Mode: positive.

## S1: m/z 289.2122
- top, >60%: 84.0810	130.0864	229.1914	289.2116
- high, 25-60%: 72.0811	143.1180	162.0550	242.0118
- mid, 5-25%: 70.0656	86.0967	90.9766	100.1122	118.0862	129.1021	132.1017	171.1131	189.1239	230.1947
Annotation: Fragment formulas: 229.1914 C12H25N2O2+, 130.0864 C6H12NO2+, 84.0810 C5H10N+, 72.0811 C4H10N+. Ion C14H29N2O4+, likely [M+H]+ of C14H28N2O4; structure open. (p = 0.95). Eluted at 76 s.

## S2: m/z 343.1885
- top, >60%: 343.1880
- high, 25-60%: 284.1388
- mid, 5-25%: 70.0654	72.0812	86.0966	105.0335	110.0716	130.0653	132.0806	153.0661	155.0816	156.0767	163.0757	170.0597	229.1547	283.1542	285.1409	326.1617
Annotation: Fragment formulas: 284.1388 C16H18N3O2+, 130.0653 C9H8N+. Ion C17H23N6O2+, likely [M+H]+ of C17H22N6O2; structure open. (p = 0.90). Eluted at 77 s.
Chance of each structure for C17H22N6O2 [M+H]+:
0.50 NC(N)=NCCCC1NC(=O)C(Cc2c[nH]c3ccccc23)NC1=O
0.50 not listed

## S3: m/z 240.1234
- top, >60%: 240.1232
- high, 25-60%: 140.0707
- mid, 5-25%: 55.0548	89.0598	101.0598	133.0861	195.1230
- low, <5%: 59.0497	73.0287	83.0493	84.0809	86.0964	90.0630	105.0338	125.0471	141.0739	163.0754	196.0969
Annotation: Main product ions: 140.0707 C7H10NO2+, 89.0598 C4H9O2+. The ion is C12H18NO4+. (p = 0.94). Eluted at 78 s.

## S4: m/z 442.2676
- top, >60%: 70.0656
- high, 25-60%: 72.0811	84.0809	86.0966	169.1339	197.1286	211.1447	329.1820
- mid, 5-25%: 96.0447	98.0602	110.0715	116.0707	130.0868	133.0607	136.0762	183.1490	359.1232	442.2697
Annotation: Fragments: 329.1820 C14H25N4O5+, 169.1339 C9H17N2O+, 86.0966 C5H12N+, 84.0809 C5H10N+, 72.0811 C4H10N+, 70.0656 C4H8N+. Ion C20H36N5O6+, likely [M+H]+ of C20H35N5O6; structure open. Class: Polypeptides. (p = 0.96). Eluted at 81 s.
Chance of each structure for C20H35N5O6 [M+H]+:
0.06 CCC(C)C(N)C(=O)N1CCCC1C(=O)NC(C(=O)NC(CC(N)=O)C(=O)O)C(C)C (in silico)
0.06 CC(C)CC(N)C(=O)N1CCCC1C(=O)NC(C(=O)NC(CC(N)=O)C(=O)O)C(C)C (in silico)
0.88 not listed

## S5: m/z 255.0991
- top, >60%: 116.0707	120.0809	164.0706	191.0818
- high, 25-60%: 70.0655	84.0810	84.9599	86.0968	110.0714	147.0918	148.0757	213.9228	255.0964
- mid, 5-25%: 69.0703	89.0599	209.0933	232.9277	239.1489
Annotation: The ion is C11H15N2O5+. (p = 0.99). Eluted at 82 s.

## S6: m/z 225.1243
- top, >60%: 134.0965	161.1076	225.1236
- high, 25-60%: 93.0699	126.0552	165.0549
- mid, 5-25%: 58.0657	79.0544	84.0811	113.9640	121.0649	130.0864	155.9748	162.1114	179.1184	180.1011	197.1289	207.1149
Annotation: Peaks explained: 165.0549 C9H9O3+, 161.1076 C10H13N2+, 134.0965 C9H12N+. Ion C11H17N2O3+, likely [M+H]+ of C11H16N2O3; structure open. (p = 0.78). Eluted at 83 s.
Chance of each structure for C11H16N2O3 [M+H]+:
0.20 2-amino-6-(2-formylpyrrol-1-yl)hexanoic acid, NC(CCCCn1cccc1C=O)C(=O)O
0.05 O=CNC(CCCCn1cccc1)C(=O)O (in silico)
0.75 not listed

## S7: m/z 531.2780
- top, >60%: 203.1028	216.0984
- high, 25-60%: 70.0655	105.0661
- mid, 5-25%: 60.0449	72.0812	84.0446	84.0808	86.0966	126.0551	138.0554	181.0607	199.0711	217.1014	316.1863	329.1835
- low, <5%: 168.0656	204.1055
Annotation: Fragment formulas: 329.1835 C14H25N4O5+, 216.0984 C8H14N3O4+, 181.0607 C8H9N2O3+, 105.0661 C3H9N2O2+, 70.0655 C4H8N+, 60.0449 C2H6NO+. Ion C22H39N6O9+, likely [M+H]+ of C22H38N6O9; structure open. (p = 0.93). Eluted at 85 s.

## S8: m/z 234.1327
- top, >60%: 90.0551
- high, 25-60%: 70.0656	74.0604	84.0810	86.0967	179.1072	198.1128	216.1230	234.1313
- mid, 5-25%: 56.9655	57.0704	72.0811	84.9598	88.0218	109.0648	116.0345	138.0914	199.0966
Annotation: Fragment formulas: 90.0551 C3H8NO2+, 86.0967 C5H12N+, 74.0604 C3H8NO+. Ion C10H20NO5+, likely [M+H]+ of C10H19NO5; structure open. (p = 0.95). Eluted at 86 s.
Chance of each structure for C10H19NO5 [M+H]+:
0.36 CC(O)C(C)(C)C(O)C(=O)NCCC(=O)O
0.64 not listed

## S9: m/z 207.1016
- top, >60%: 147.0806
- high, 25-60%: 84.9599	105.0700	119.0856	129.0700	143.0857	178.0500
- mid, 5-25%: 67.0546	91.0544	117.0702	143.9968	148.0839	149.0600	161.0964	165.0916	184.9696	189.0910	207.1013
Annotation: Fragment formulas: 147.0806 C10H11O+, 143.0857 C11H11+, 129.0700 C10H9+, 119.0856 C9H11+. The ion is C12H15O3+. (p = 1.00). Eluted at 88 s.
Chance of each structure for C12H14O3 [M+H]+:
0.06 CC(=O)C=CC=CC=CC1CCC(=O)O1 (in silico)
0.06 1,5,5a,6,7,8a,9,9a-octahydroazuleno[6,7-b]furan-2,8-dione, O=C1CC2CC3C(=O)CCC3CC=C2O1
0.88 not listed

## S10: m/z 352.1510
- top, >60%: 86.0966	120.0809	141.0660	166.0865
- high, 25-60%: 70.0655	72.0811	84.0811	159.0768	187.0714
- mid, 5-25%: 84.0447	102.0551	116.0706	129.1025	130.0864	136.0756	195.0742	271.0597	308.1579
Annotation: Peaks explained: 166.0865 C9H12NO2+, 120.0809 C8H10N+, 86.0966 C5H12N+. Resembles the [M+H]+ spectrum of Glu-Val-Phe (CC(C)C(NC(=O)C(N)CCC(=O)O)C(=O)NC(Cc1ccccc1)C(=O)O, m/z 394.1973); the precursor differs by -C3H6. That gives C16H21N3O6 ([M+H]+). The formula is firmer than the structure. Eluted at 92 s.

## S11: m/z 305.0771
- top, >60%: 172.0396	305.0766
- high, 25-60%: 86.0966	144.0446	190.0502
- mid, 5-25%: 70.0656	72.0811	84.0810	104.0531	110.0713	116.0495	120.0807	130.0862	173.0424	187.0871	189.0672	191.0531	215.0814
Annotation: Fragment formulas: 215.0814 C12H11N2O2+, 190.0502 C10H8NO3+, 172.0396 C10H6NO2+, 144.0446 C9H6NO+. Ion C14H13N2O6+, likely [M+H]+ of C14H12N2O6; structure open. Class: Carboxylic acids and derivatives. (p = 0.96). Eluted at 94 s.

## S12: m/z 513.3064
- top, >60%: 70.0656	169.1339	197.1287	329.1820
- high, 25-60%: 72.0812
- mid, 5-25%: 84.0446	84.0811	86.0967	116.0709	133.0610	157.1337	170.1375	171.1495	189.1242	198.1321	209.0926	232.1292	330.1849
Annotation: Main product ions: 169.1339 C9H17N2O+, 70.0656 C4H8N+. Ion C23H41N6O7+, likely [M+H]+ of C23H40N6O7; structure open. (p = 0.97). Eluted at 102 s.
Chance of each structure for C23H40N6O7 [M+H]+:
0.08 CCC(C)C(NC(=O)C(C)N)C(=O)N1CCCC1C(=O)NC(C(=O)NC(CC(N)=O)C(=O)O)C(C)C (in silico)
0.04 CC(C)CC(NC(=O)C(C)N)C(=O)N1CCCC1C(=O)NC(C(=O)NC(CC(N)=O)C(=O)O)C(C)C (in silico)
0.88 not listed

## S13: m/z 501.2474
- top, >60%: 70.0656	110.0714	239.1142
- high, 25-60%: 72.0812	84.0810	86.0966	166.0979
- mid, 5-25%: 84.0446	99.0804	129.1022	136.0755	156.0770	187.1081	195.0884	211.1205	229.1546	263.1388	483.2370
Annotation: Fragment formulas: 239.1142 C10H15N4O3+, 110.0714 C5H8N3+, 70.0656 C4H8N+. Ion C24H33N6O6+, likely [M+H]+ of C24H32N6O6; structure open. (p = 0.97). Eluted at 102 s.
Chance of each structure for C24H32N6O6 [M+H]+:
0.21 CC(O)C(NC(=O)C(N)Cc1cnc[nH]1)C(=O)N1CCCC1C(=O)NC(Cc1ccccc1)C(=O)O (in silico)
0.79 not listed

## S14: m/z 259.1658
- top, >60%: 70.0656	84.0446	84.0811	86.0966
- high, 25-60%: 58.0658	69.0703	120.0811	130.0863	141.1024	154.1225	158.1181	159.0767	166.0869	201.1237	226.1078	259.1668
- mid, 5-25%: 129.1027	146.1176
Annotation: Assigned ions: 86.0966 C5H12N+, 84.0811 C5H10N+. Ion C12H23N2O4+, likely [M+H]+ of C12H22N2O4; structure open. (p = 0.96). Eluted at 103 s.

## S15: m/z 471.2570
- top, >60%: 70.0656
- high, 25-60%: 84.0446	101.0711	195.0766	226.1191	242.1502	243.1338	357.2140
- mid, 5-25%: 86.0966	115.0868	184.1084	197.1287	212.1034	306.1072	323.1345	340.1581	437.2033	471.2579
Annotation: Main product ions: 242.1502 C11H20N3O3+, 101.0711 C4H9N2O+, 70.0656 C4H8N+. Ion C20H35N6O7+, likely [M+H]+ of C20H34N6O7; structure open. (p = 1.00). Eluted at 105 s.
Chance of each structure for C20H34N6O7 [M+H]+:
0.09 CC(C)CC(NC(=O)C(CCC(N)=O)NC(=O)C1CCCN1C(=O)C(N)CC(N)=O)C(=O)O (in silico)
0.04 CCC(C)C(NC(=O)C(CCC(N)=O)NC(=O)C1CCCN1C(=O)C(N)CC(N)=O)C(=O)O (in silico)
0.87 not listed

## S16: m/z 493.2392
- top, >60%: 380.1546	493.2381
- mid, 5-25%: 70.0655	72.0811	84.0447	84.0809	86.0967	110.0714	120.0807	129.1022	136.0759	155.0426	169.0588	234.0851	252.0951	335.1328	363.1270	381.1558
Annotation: Main product ions: 86.0967 C5H12N+, 70.0655 C4H8N+. Ion C20H34N6NaO7+, likely [M+Na]+ of C20H34N6O7; structure open. (p = 0.92). Eluted at 105 s.
Chance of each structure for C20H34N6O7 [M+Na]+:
0.10 CCC(C)C(NC(=O)C(CCC(N)=O)NC(=O)C1CCCN1C(=O)C(N)CC(N)=O)C(=O)O (in silico)
0.90 not listed

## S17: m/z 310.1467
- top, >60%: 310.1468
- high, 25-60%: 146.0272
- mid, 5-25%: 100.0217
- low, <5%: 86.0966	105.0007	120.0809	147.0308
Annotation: Fragments: 146.0272 C5H8NO2S+, 105.0007 C3H5O2S+, 100.0217 C4H6NS+. Formula only (level 4): C16H23NO3S, [M+H]+. Eluted at 106 s.

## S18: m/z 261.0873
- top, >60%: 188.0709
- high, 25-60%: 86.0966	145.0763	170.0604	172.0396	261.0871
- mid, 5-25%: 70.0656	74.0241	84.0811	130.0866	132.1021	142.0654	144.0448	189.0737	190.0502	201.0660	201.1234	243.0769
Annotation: Fragment formulas: 188.0709 C11H10NO2+, 172.0396 C10H6NO2+, 170.0604 C11H8NO+, 145.0763 C9H9N2+. The ion is C13H13N2O4+. (p = 0.94). Eluted at 106 s.

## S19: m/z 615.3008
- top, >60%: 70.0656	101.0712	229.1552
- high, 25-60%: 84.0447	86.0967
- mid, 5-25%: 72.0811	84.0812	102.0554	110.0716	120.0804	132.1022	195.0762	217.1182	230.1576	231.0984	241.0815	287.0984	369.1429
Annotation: Fragments: 229.1552 C11H21N2O3+, 70.0656 C4H8N+. Ion C26H43N6O11+, likely [M+H]+ of C26H42N6O11; structure open. (p = 0.90). Eluted at 107 s.

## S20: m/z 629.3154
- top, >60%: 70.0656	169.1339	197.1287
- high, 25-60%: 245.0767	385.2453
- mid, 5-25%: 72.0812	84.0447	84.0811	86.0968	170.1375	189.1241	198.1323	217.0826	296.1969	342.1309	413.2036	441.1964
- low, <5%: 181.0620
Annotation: Main product ions: 169.1339 C9H17N2O+, 70.0656 C4H8N+. Ion C27H45N6O11+, likely [M+H]+ of C27H44N6O11; structure open. (p = 0.98). Eluted at 109 s.
Chance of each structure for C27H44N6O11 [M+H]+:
0.13 CC(NC(=O)C(NC(=O)C(NC(=O)C1CCCN1C(=O)C(CCC(=O)O)NC(=O)C(N)CC(=O)O)C(C)C)C(C)C)C(=O)O (in silico)
0.87 not listed

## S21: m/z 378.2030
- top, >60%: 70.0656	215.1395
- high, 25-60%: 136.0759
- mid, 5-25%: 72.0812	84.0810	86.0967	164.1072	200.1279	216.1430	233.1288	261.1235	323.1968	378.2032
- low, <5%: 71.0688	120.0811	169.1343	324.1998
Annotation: Peaks explained: 215.1395 C10H19N2O3+, 136.0759 C8H10NO+, 86.0967 C5H12N+, 70.0656 C4H8N+. Ion C19H28N3O5+, likely [M+H]+ of C19H27N3O5; structure open. (p = 0.77). Eluted at 110 s.

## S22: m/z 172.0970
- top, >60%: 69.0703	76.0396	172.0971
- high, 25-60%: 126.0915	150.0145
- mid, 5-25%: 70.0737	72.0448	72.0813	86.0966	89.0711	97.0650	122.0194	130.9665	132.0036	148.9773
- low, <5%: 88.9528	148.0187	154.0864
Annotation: Fragments: 126.0915 C7H12NO+, 76.0396 C2H6NO2+, 69.0703 C5H9+. The ion is C8H14NO3+. Class: Carboxylic acids and derivatives. (p = 1.00). Eluted at 111 s.

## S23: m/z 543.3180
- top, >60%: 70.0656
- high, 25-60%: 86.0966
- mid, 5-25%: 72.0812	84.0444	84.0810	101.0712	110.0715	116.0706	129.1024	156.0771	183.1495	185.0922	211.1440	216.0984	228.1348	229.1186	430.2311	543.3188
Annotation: Fragments: 86.0966 C5H12N+, 70.0656 C4H8N+. Ion C24H43N6O8+, likely [M+H]+ of C24H42N6O8; structure open. Class: Polypeptides. (p = 0.95). Eluted at 113 s.

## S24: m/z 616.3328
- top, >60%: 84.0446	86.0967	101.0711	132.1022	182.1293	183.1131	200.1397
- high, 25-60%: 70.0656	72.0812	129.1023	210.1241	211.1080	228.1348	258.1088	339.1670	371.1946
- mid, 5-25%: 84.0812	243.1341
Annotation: Peaks explained: 183.1131 C9H15N2O2+, 101.0711 C4H9N2O+, 86.0967 C5H12N+. Ion C26H46N7O10+, likely [M+H]+ of C26H45N7O10; structure open. (p = 0.97). Eluted at 114 s.

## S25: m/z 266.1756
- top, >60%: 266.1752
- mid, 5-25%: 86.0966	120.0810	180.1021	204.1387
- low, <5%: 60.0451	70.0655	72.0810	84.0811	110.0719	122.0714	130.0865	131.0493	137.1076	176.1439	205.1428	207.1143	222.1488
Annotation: Peaks explained: 204.1387 C13H18NO+, 180.1021 C10H14NO2+. The ion is C15H24NO3+. (p = 0.98). Eluted at 117 s.

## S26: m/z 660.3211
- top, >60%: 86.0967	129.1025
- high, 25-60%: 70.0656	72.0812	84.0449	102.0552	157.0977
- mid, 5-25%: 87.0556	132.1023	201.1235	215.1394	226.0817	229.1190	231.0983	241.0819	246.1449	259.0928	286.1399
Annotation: Peaks explained: 157.0977 C7H13N2O2+, 129.1025 C6H13N2O+, 86.0967 C5H12N+, 72.0812 C4H10N+. Ion C27H46N7O12+, likely [M+H]+ of C27H45N7O12; structure open. Class: Carboxylic acids and derivatives. (p = 0.99). Eluted at 117 s.

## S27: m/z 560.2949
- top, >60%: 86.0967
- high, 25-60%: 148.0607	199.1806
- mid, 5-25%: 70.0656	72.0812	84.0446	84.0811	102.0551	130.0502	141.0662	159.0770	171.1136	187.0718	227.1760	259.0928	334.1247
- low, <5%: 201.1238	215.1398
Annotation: Fragment formulas: 199.1806 C11H23N2O+, 148.0607 C5H10NO4+, 86.0967 C5H12N+. Ion C24H42N5O10+, likely [M+H]+ of C24H41N5O10; structure open. (p = 0.99). Eluted at 117 s.

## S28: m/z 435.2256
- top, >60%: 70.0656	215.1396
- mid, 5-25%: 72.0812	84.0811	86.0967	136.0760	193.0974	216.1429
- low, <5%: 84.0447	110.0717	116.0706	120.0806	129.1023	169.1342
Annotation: Fragment formulas: 215.1396 C10H19N2O3+, 70.0656 C4H8N+. Ion C21H31N4O6+, likely [M+H]+ of C21H30N4O6; structure open. (p = 0.97). Eluted at 119 s.
Chance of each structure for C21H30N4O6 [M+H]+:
0.21 CC(C)C(NC(=O)C1CCCN1C(=O)C(Cc1ccc(O)cc1)NC(=O)CN)C(=O)O (in silico)
0.79 not listed

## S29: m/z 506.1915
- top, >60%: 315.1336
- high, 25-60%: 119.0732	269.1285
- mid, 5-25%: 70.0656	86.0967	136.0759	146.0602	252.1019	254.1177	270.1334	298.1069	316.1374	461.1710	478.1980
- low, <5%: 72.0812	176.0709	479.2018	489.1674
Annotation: Peaks explained: 315.1336 C17H19N2O4+, 269.1285 C16H17N2O2+, 254.1177 C16H16NO2+, 136.0759 C8H10NO+. Ion C27H28N3O7+, likely [M+H]+ of C27H27N3O7; structure open. Class: Carboxylic acids and derivatives. (p = 0.99). Eluted at 123 s.
Chance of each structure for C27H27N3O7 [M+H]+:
0.14 NC1Cc2ccc(O)c(c2)Oc2ccc(cc2)CC(C(=O)O)NC(=O)C(Cc2ccc(O)cc2)NC1=O (in silico)
0.03 NC1Cc2ccc(cc2)Oc2cc(ccc2O)CC(C(=O)O)N=C(O)C(Cc2ccc(O)cc2)N=C1O (in silico)
0.83 not listed

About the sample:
Organism or sample type: Mus musculus
Instrument: Q Exactive
Run details: strain: C57BL/6N; method: C18 UHPLC, Q Exactive, positive mode; material: feces
Study: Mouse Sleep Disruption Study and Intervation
Tags: Sleep Disruption
Accession: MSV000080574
